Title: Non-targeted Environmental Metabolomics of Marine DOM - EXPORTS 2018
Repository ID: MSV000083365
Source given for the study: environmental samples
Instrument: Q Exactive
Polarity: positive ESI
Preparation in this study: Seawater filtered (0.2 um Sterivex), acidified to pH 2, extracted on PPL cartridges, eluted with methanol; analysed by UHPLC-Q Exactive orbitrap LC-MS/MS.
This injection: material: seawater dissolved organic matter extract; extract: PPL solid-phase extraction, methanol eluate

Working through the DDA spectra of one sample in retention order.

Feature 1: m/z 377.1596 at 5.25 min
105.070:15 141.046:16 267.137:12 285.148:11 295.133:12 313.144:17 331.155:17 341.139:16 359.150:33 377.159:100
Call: Assigned ions: 359.150 C20H23O6+, 331.155 C19H23O5+. Ion formula C20H25O7+; adduct and structure open. Estimated probability 1.00.

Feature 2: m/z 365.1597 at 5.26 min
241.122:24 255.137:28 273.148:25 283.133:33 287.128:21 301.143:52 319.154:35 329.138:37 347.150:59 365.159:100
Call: Peaks explained: 347.150 C19H23O6+, 329.138 C19H21O5+, 301.143 C18H21O4+. Ion formula C19H25O7+; adduct and structure open. Estimated probability 1.00.

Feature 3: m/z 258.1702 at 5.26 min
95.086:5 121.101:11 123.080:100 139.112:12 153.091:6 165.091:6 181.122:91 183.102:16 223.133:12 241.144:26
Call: Peaks explained: 241.144 C13H21O4+, 223.133 C13H19O3+, 183.102 C10H15O3+, 181.122 C11H17O2+, 139.112 C9H15O+, 121.101 C9H13+. Ion formula C13H24NO4+; adduct and structure open. Estimated probability 1.00.

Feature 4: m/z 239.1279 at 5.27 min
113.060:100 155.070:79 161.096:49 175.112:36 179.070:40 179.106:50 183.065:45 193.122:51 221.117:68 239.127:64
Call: Ion formula C13H19O4+; adduct and structure open. Estimated probability 0.99.

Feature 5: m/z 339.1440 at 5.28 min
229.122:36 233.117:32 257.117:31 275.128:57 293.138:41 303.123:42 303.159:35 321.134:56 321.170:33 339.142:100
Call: Unassigned.
